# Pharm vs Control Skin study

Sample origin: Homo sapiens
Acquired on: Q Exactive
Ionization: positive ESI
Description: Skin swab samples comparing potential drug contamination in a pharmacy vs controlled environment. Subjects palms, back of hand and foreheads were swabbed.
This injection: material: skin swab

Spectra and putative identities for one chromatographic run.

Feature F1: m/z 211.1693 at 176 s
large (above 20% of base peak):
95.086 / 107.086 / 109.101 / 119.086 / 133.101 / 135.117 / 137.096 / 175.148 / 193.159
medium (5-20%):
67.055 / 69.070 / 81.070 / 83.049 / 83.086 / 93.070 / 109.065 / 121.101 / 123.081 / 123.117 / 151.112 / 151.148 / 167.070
Likely formula C13H22O2 ([M+H]+, ion C13H23O2+). Estimated probability 0.83.
Peaks:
- 67.055 C5H7+
- 69.070 C5H9+
- 81.070 C6H9+
- 83.049 C5H7O+
- 83.086 C6H11+
- 93.070 C7H9+
- 95.086 C7H11+
- 107.086 C8H11+
- 109.065 C7H9O+
- 109.101 C8H13+
- 121.101 C9H13+ (C4H10O2 lost)
- 123.081 C8H11O+ (C5H12O lost)
- 123.117 C9H15+ (C4H8O2 lost)
- 133.101 C10H13+ (C3H10O2 lost)
- 135.117 C10H15+ (C3H8O2 lost)
- 137.096 C9H13O+ (C4H10O lost)
- 151.112 C10H15O+ (C3H8O lost)
- 151.148 C11H19+ (C2H4O2 lost)
- 175.148 C13H19+ (2 H2O lost)
- 193.159 C13H21O+ (H2O lost)

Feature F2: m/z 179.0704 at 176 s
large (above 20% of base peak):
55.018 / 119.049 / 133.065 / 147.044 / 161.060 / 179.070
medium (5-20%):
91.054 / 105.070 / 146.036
C10H10O3, seen as [M+H]+. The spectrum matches Coniferyl aldehyde, COc1cc(C=CC=O)ccc1O (MSI level 2).
Peaks:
- 55.018 C3H3O+
- 91.054 C7H7+ benzyl/tropylium
- 105.070 C8H9+ (C2H2O3 lost)
- 119.049 C8H7O+ (C2H4O2 lost)
- 133.065 C9H9O+ (CH2O2 lost)
- 147.044 C9H7O2+ coumaroyl acylium
- 161.060 C10H9O2+ (H2O lost)
- 179.070 C10H11O3+ precursor

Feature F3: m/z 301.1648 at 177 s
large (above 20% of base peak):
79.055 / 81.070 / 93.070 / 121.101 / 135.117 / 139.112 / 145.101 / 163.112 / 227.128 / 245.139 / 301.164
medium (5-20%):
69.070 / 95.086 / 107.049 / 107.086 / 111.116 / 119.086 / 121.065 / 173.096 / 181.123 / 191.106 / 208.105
Ion formula C15H25O6+; adduct and structure open. Estimated probability 0.99.
Peaks:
- 69.070 C5H9+
- 79.055 C6H7+
- 81.070 C6H9+
- 93.070 C7H9+
- 95.086 C7H11+
- 107.049 C7H7O+
- 107.086 C8H11+
- 111.116 C8H15+
- 119.086 C9H11+
- 121.065 C8H9O+
- 121.101 C9H13+
- 135.117 C10H15+
- 139.112 C9H15O+
- 145.101 C11H13+
- 163.112 C11H15O+
- 173.096 C12H13O+
- 181.123 C11H17O2+
- 191.106 C12H15O2+
- 227.128 C12H19O4+ (C3H6O2 lost)
- 245.139 C12H21O5+ (C3H4O lost)
- 301.164 C15H25O6+ precursor

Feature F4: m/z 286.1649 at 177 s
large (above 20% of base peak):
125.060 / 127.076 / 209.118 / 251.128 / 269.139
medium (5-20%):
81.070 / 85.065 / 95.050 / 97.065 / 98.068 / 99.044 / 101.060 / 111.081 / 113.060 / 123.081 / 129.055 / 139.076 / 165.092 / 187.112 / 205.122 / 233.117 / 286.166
Likely formula C14H20O5 ([M+NH4]+, ion C14H24NO5+). Estimated probability 0.99.
Chance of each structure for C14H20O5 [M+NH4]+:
- CC1(C2CCC(C3(C)CCC(=O)O3)O2)CCC(=O)O1: 0.47
- not listed: 0.53
Peaks:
- 81.070 C6H9+
- 85.065 C5H9O+
- 95.050 C6H7O+
- 97.065 C6H9O+
- 99.044 C5H7O2+
- 101.060 C5H9O2+
- 111.081 C7H11O+
- 113.060 C6H9O2+
- 123.081 C8H11O+
- 125.060 C7H9O2+
- 127.076 C7H11O2+
- 129.055 C6H9O3+
- 139.076 C8H11O2+
- 165.092 C10H13O2+
- 187.112 C13H15O+ (CH9NO4 lost)
- 205.122 C13H17O2+ (CH7NO3 lost)
- 209.118 C12H17O3+ (C2H7NO2 lost)
- 233.117 C14H17O3+ (2 H2O + NH3 lost)
- 251.128 C14H19O4+ (H2O + NH3 lost)
- 269.139 C14H21O5+ (NH3 lost)
- 286.166 C14H24NO5+ precursor

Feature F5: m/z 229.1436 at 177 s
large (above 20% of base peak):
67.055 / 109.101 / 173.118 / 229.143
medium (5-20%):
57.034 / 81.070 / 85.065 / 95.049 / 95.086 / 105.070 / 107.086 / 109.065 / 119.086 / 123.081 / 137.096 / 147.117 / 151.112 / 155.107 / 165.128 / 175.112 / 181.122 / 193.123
Likely formula C12H20O4 ([M+H]+, ion C12H21O4+). Estimated probability 0.90.
Peaks:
- 57.034 C3H5O+
- 67.055 C5H7+
- 81.070 C6H9+
- 85.065 C5H9O+
- 95.049 C6H7O+
- 95.086 C7H11+
- 105.070 C8H9+
- 107.086 C8H11+
- 109.065 C7H9O+
- 109.101 C8H13+
- 119.086 C9H11+
- 123.081 C8H11O+
- 137.096 C9H13O+ (C3H8O3 lost)
- 147.117 C11H15+ (CH6O4 lost)
- 151.112 C10H15O+ (C2H6O3 lost)
- 155.107 C9H15O2+ (C3H6O2 lost)
- 165.128 C11H17O+ (CH2O2 + H2O lost)
- 173.118 C9H17O3+ (C3H4O lost)
- 175.112 C12H15O+ (3 H2O lost)
- 181.122 C11H17O2+ (CH4O2 lost)
- 193.123 C12H17O2+ (2 H2O lost)
- 229.143 C12H21O4+ precursor

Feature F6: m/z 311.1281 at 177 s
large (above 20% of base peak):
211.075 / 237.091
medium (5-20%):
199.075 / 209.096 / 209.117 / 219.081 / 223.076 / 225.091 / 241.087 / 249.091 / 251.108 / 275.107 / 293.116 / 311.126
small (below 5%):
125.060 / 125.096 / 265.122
Ion formula C19H19O4+; adduct and structure open. Estimated probability 1.00.
Peaks:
- 125.060 C7H9O2+
- 125.096 C8H13O+
- 199.075 C13H11O2+
- 209.096 C15H13O+
- 211.075 C14H11O2+
- 219.081 C16H11O+ (C3H8O3 lost)
- 223.076 C15H11O2+ (C4H8O2 lost)
- 225.091 C15H13O2+ (C4H6O2 lost)
- 237.091 C16H13O2+ (C3H6O2 lost)
- 241.087 C15H13O3+ (C4H6O lost)
- 249.091 C17H13O2+ (C2H6O2 lost)
- 251.108 C17H15O2+ (C2H4O2 lost)
- 265.122 C18H17O2+ (CH2O2 lost)
- 275.107 C19H15O2+ (2 H2O lost)
- 311.126 C19H19O4+ precursor

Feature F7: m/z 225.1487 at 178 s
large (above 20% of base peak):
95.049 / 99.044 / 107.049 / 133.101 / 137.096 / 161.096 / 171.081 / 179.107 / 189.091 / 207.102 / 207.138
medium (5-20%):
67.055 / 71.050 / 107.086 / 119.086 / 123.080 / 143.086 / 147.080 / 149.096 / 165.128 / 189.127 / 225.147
Likely formula C13H20O3 ([M+H]+, ion C13H21O3+). Estimated probability 0.92.
Peaks:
- 67.055 C5H7+
- 71.050 C4H7O+
- 95.049 C6H7O+
- 99.044 C5H7O2+
- 107.049 C7H7O+
- 107.086 C8H11+
- 119.086 C9H11+
- 123.080 C8H11O+
- 133.101 C10H13+ (C3H8O3 lost)
- 137.096 C9H13O+ (C4H8O2 lost)
- 143.086 C11H11+ (C2H10O3 lost)
- 147.080 C10H11O+ (C3H10O2 lost)
- 149.096 C10H13O+ (C3H8O2 lost)
- 161.096 C11H13O+ (C2H8O2 lost)
- 165.128 C11H17O+ (C2H4O2 lost)
- 179.107 C11H15O2+ (C2H6O lost)
- 189.127 C13H17O+ (2 H2O lost)
- 207.138 C13H19O2+ (H2O lost)
- 225.147 C13H21O3+ precursor

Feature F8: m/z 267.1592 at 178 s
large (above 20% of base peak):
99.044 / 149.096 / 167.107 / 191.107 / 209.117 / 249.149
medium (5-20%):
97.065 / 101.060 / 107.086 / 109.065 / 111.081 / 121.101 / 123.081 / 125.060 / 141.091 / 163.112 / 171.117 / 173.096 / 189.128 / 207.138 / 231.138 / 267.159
Ion formula C15H23O4+; adduct and structure open. Estimated probability 1.00.
Peaks:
- 97.065 C6H9O+
- 99.044 C5H7O2+
- 101.060 C5H9O2+
- 107.086 C8H11+
- 109.065 C7H9O+
- 111.081 C7H11O+
- 121.101 C9H13+
- 123.081 C8H11O+
- 125.060 C7H9O2+
- 141.091 C8H13O2+
- 149.096 C10H13O+
- 163.112 C11H15O+
- 167.107 C10H15O2+
- 171.117 C13H15+ (C2H8O4 lost)
- 173.096 C12H13O+ (C3H10O3 lost)
- 189.128 C13H17O+ (C2H6O3 lost)
- 191.107 C12H15O2+ (C3H8O2 lost)
- 207.138 C13H19O2+ (C2H4O2 lost)
- 209.117 C12H17O3+ (C3H6O lost)
- 231.138 C15H19O2+ (2 H2O lost)
- 249.149 C15H21O3+ (H2O lost)
- 267.159 C15H23O4+ precursor

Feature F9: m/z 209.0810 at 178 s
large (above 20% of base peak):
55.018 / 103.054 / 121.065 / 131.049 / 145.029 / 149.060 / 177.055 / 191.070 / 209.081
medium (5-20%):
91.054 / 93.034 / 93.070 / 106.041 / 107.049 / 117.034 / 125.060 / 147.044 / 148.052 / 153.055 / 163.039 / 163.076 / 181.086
[M+H]+ of Sinapaldehyde (C11H12O4); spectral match. COc1cc(C=CC=O)cc(OC)c1O. Belongs to Phenols.
Peaks:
- 55.018 C3H3O+
- 91.054 C7H7+ benzyl/tropylium
- 93.070 C7H9+
- 103.054 C8H7+
- 107.049 C7H7O+
- 117.034 C8H5O+ (C3H8O3 lost)
- 121.065 C8H9O+ (C3H4O3 lost)
- 131.049 C9H7O+ (C2H6O3 lost)
- 145.029 C9H5O2+ (C2H8O2 lost)
- 147.044 C9H7O2+ coumaroyl acylium
- 149.060 C9H9O2+ (C2H4O2 lost)
- 153.055 C8H9O3+ from *c1cc(OC)c(O)c(OC)c1
- 177.055 C10H9O3+ feruloyl acylium
- 191.070 C11H11O3+ (H2O lost)
- 209.081 C11H13O4+ precursor

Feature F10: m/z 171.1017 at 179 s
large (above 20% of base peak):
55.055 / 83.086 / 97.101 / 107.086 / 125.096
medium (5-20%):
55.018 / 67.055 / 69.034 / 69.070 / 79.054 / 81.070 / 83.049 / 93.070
Ion formula C9H15O3+; adduct and structure open. Likely class: Lactones. Estimated probability 1.00.
Peaks:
- 55.018 C3H3O+
- 55.055 C4H7+
- 67.055 C5H7+
- 69.034 C4H5O+
- 69.070 C5H9+
- 79.054 C6H7+ (C3H8O3 lost)
- 81.070 C6H9+ (C3H6O3 lost)
- 83.049 C5H7O+ (C4H8O2 lost)
- 83.086 C6H11+ (C3H4O3 lost)
- 93.070 C7H9+ (C2H6O3 lost)
- 97.101 C7H13+ (C2H2O3 lost)
- 107.086 C8H11+ (CH2O2 + H2O lost)
- 125.096 C8H13O+ (CH2O2 lost)

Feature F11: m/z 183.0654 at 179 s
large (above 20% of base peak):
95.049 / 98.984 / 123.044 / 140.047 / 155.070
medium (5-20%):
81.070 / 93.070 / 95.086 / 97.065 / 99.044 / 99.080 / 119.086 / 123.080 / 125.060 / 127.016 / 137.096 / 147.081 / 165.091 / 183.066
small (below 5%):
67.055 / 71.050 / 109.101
Formula C9H10O4, ion [M+H]+. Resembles Syringaldehyde (c1(O)c(OC)cc(C=O)cc1OC) but not peak for peak; possibly an isomer.
Peaks:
- 67.055 C5H7+
- 95.049 C6H7O+ (C3H4O3 lost)
- 123.044 C7H7O2+ (C2H4O2 lost)
- 140.047 C7H8O3+•
- 155.070 C8H11O3+ (CO lost)
- 183.066 C9H11O4+ precursor

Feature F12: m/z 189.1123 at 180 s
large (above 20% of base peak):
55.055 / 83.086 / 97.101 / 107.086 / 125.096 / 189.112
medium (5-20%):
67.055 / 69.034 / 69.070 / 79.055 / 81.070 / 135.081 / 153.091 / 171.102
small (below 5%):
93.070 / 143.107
Level 2: Azelaic acid | C9H16O4 | [M+H]+ | C(CCCCCCC(=O)O)C(=O)O.
Peaks:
- 55.055 C4H7+
- 67.055 C5H7+
- 69.034 C4H5O+
- 69.070 C5H9+
- 79.055 C6H7+
- 81.070 C6H9+
- 83.086 C6H11+
- 93.070 C7H9+ (C2H8O4 lost)
- 97.101 C7H13+ (C2H4O4 lost)
- 107.086 C8H11+ (CH6O4 lost)
- 125.096 C8H13O+ (CH2O2 + H2O lost)
- 135.081 C9H11O+ (3 H2O lost)
- 143.107 C8H15O2+ (CH2O2 lost)
- 153.091 C9H13O2+ (2 H2O lost)
- 171.102 C9H15O3+ (H2O lost)
- 189.112 C9H17O4+ precursor

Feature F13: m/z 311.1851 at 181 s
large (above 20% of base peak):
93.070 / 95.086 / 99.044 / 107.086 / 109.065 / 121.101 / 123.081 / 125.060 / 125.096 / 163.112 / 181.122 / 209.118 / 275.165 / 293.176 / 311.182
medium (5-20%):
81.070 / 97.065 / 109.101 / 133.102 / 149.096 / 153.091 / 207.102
No annotation.

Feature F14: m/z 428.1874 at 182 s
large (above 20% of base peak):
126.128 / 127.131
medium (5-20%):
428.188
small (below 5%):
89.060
No confident match or formula.

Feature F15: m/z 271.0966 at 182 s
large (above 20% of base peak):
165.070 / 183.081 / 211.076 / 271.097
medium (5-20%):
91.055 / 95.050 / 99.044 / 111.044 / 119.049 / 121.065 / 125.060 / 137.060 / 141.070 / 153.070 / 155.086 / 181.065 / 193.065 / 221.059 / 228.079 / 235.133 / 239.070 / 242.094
Ion formula C16H15O4+; adduct and structure open. Likely class: Stilbenes. Estimated probability 1.00.
Peaks:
- 91.055 C7H7+
- 95.050 C6H7O+
- 99.044 C5H7O2+
- 111.044 C6H7O2+
- 119.049 C8H7O+
- 121.065 C8H9O+
- 125.060 C7H9O2+
- 137.060 C8H9O2+
- 141.070 C11H9+
- 153.070 C12H9+
- 155.086 C12H11+
- 165.070 C13H9+
- 181.065 C13H9O+ (C3H6O3 lost)
- 183.081 C13H11O+ (C3H4O3 lost)
- 193.065 C14H9O+ (C2H6O3 lost)
- 211.076 C14H11O2+ (C2H4O2 lost)
- 228.079 C14H12O3+•
- 239.070 C15H11O3+ (CH4O lost)
- 242.094 C15H14O3+•
- 271.097 C16H15O4+ precursor

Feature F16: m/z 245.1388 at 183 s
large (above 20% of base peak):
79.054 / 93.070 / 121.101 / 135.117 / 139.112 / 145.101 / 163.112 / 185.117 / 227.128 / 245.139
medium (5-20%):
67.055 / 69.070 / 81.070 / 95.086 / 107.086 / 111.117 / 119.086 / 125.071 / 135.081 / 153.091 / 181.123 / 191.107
Likely formula C12H20O5 ([M+H]+, ion C12H21O5+). Estimated probability 0.93.
Chance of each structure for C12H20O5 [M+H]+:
- Pandangolide 1a, CC1CCCCCC(O)C(=O)C(O)CC(=O)O1: 0.09
- 6-[5-(carboxymethyl)oxolan-2-yl]hexanoic acid, O=C(O)CCCCCC1CCC(CC(=O)O)O1: 0.05
- O=C(O)CCCCCCCC1OC(=O)CC1O: 0.03
- not listed: 0.83
Peaks:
- 67.055 C5H7+
- 69.070 C5H9+
- 79.054 C6H7+
- 81.070 C6H9+
- 93.070 C7H9+
- 95.086 C7H11+
- 107.086 C8H11+
- 111.117 C8H15+
- 119.086 C9H11+
- 121.101 C9H13+
- 135.081 C9H11O+
- 135.117 C10H15+
- 139.112 C9H15O+
- 145.101 C11H13+
- 153.091 C9H13O2+ (C3H8O3 lost)
- 163.112 C11H15O+ (CH6O4 lost)
- 181.123 C11H17O2+ (CH2O2 + H2O lost)
- 185.117 C10H17O3+ (C2H4O2 lost)
- 191.107 C12H15O2+ (3 H2O lost)
- 227.128 C12H19O4+ (H2O lost)
- 245.139 C12H21O5+ precursor

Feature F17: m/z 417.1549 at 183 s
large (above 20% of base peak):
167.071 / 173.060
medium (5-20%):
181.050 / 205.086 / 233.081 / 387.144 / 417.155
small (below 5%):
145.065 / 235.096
Ion formula C22H25O8+; adduct and structure open. Likely class: Furanoid lignans. Estimated probability 0.99.
Peaks:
- 145.065 C10H9O+
- 167.071 C9H11O3+
- 173.060 C11H9O2+
- 181.050 C9H9O4+
- 205.086 C12H13O3+
- 233.081 C13H13O4+
- 235.096 C13H15O4+
- 387.144 C21H23O7+ (CH2O lost)
- 417.155 C22H25O8+ precursor

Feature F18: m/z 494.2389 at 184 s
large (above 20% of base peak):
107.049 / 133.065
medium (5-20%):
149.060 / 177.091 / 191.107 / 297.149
[M+NH4]+ of 1,7-bis(4-hydroxyphenyl)-5-[(2R,3R,4S,5S,6R)-3,4,5-trihydroxy-6-(hydroxymethyl)oxan-2-yl]oxyheptan-3-one (C25H32O9); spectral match. C1(O)C(OC(CCc2ccc(O)cc2)CC(=O)CCc2ccc(O)cc2)OC(CO)C(O)C1O Isomers are not excluded.
Peaks:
- 107.049 C7H7O+
- 133.065 C9H9O+
- 149.060 C9H9O2+
- 177.091 C11H13O2+
- 191.107 C12H15O2+
- 297.149 C19H21O3+

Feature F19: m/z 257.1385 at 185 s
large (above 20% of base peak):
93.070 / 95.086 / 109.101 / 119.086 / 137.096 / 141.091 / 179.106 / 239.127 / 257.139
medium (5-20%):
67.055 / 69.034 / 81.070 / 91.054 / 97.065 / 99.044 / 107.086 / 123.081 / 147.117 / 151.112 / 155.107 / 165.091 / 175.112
Likely formula C13H20O5 ([M+H]+, ion C13H21O5+). Estimated probability 0.93.
Chance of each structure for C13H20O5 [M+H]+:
- CC1CC(C)(C2OC(=O)C(C)C(O)C2C)OC1=O: 0.11
- not listed: 0.89
Peaks:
- 67.055 C5H7+
- 69.034 C4H5O+
- 81.070 C6H9+
- 91.054 C7H7+
- 93.070 C7H9+
- 95.086 C7H11+
- 97.065 C6H9O+
- 99.044 C5H7O2+
- 107.086 C8H11+
- 109.101 C8H13+
- 119.086 C9H11+
- 123.081 C8H11O+
- 137.096 C9H13O+
- 141.091 C8H13O2+
- 147.117 C11H15+
- 151.112 C10H15O+
- 155.107 C9H15O2+
- 165.091 C10H13O2+ (C3H8O3 lost)
- 175.112 C12H15O+ (CH6O4 lost)
- 179.106 C11H15O2+ (C2H6O3 lost)
- 239.127 C13H19O4+ (H2O lost)
- 257.139 C13H21O5+ precursor

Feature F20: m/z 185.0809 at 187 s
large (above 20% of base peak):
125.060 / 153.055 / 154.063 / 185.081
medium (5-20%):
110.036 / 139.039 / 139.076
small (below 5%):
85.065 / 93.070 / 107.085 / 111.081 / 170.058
Ion formula C9H13O4+; adduct and structure open. Likely class: Phenols. Estimated probability 1.00.
Peaks:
- 85.065 C5H9O+
- 93.070 C7H9+ (C2H4O4 lost)
- 107.085 C8H11+ (CH2O4 lost)
- 111.081 C7H11O+ (C2H2O3 lost)
- 125.060 C7H9O2+ (C2H4O2 lost)
- 139.039 C7H7O3+ (C2H6O lost)
- 139.076 C8H11O2+ (CH2O2 lost)
- 153.055 C8H9O3+ (CH4O lost)
- 154.063 C8H10O3+•
- 185.081 C9H13O4+ precursor

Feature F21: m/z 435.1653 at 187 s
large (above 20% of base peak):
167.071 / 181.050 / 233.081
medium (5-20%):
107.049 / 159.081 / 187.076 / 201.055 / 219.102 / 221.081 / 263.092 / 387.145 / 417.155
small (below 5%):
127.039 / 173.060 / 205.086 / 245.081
Likely formula C22H26O9 ([M+H]+, ion C22H27O9+). Estimated probability 0.98.
Chance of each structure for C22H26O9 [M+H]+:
- Ciwujiatone, COc1cc(C(=O)C2COC(c3cc(OC)c(O)c(OC)c3)C2CO)cc(OC)c1O: 0.45
- COc1cc(C2OCC3C2COC3(O)c2cc(OC)c(O)c(OC)c2)cc(OC)c1O (in silico): 0.03
- not listed: 0.52
Peaks:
- 107.049 C7H7O+
- 127.039 C6H7O3+
- 159.081 C11H11O+
- 167.071 C9H11O3+
- 173.060 C11H9O2+
- 181.050 C9H9O4+
- 187.076 C12H11O2+
- 201.055 C12H9O3+
- 205.086 C12H13O3+
- 219.102 C13H15O3+
- 221.081 C12H13O4+
- 233.081 C13H13O4+
- 245.081 C14H13O4+
- 263.092 C14H15O5+
- 387.145 C21H23O7+ (CH4O2 lost)
- 417.155 C22H25O8+ (H2O lost)

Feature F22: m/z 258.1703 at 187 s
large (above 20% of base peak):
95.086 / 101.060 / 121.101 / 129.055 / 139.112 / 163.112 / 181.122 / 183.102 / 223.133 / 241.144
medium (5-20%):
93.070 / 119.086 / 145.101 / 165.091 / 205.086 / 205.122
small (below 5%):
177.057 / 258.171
Ion formula C13H24NO4+; adduct and structure open. Estimated probability 1.00.
Peaks:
- 93.070 C7H9+
- 95.086 C7H11+
- 101.060 C5H9O2+
- 119.086 C9H11+
- 121.101 C9H13+
- 129.055 C6H9O3+
- 139.112 C9H15O+
- 145.101 C11H13+
- 163.112 C11H15O+ (C2H9NO3 lost)
- 165.091 C10H13O2+ (C3H11NO2 lost)
- 181.122 C11H17O2+ (C2H7NO2 lost)
- 183.102 C10H15O3+ (C3H9NO lost)
- 205.122 C13H17O2+ (2 H2O + NH3 lost)
- 223.133 C13H19O3+ (H2O + NH3 lost)
- 241.144 C13H21O4+ (NH3 lost)
- 258.171 C13H24NO4+ precursor

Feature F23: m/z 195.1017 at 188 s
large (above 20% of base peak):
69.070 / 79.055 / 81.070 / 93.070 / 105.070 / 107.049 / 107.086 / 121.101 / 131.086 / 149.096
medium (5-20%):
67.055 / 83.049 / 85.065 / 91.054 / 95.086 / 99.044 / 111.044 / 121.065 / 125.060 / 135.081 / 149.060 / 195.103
Ion formula C11H15O3+; adduct and structure open. Estimated probability 1.00.
Peaks:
- 67.055 C5H7+
- 69.070 C5H9+
- 79.055 C6H7+
- 81.070 C6H9+
- 83.049 C5H7O+
- 85.065 C5H9O+
- 91.054 C7H7+
- 93.070 C7H9+
- 95.086 C7H11+
- 99.044 C5H7O2+ (C6H8O lost)
- 105.070 C8H9+ (C3H6O3 lost)
- 107.049 C7H7O+ (C4H8O2 lost)
- 107.086 C8H11+ (C3H4O3 lost)
- 111.044 C6H7O2+ (C5H8O lost)
- 121.065 C8H9O+ (C3H6O2 lost)
- 121.101 C9H13+ (C2H2O3 lost)
- 125.060 C7H9O2+ (C4H6O lost)
- 131.086 C10H11+ (CH2O2 + H2O lost)
- 135.081 C9H11O+ (C2H4O2 lost)
- 149.060 C9H9O2+ (C2H6O lost)
- 149.096 C10H13O+ (CH2O2 lost)
- 195.103 C11H15O3+ precursor

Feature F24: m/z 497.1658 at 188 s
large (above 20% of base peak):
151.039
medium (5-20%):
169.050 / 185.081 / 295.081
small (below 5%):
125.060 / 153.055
Ion formula C23H29O12+; adduct and structure open. Likely class: Tannins. Estimated probability 1.00.
Peaks:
- 125.060 C7H9O2+
- 151.039 C8H7O3+
- 153.055 C8H9O3+
- 169.050 C8H9O4+
- 185.081 C9H13O4+
- 295.081 C14H15O7+

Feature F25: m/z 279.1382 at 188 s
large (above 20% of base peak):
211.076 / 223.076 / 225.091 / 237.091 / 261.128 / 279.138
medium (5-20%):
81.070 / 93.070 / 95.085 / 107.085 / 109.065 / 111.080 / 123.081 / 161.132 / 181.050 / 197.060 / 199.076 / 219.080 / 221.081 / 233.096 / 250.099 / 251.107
Ion formula C19H19O2+; adduct and structure open. Estimated probability 1.00.
Peaks:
- 81.070 C6H9+
- 93.070 C7H9+
- 95.085 C7H11+
- 107.085 C8H11+
- 109.065 C7H9O+
- 111.080 C7H11O+
- 123.081 C8H11O+
- 197.060 C13H9O2+ (C6H10 lost)
- 199.076 C13H11O2+ (C6H8 lost)
- 211.076 C14H11O2+ (C5H8 lost)
- 219.080 C16H11O+ (C3H8O lost)
- 223.076 C15H11O2+ (C4H8 lost)
- 225.091 C15H13O2+ (C4H6 lost)
- 233.096 C17H13O+ (C2H6O lost)
- 237.091 C16H13O2+ (C3H6 lost)
- 250.099 C17H14O2+•
- 251.107 C17H15O2+ (C2H4 lost)
- 261.128 C19H17O+ (H2O lost)
- 279.138 C19H19O2+ precursor
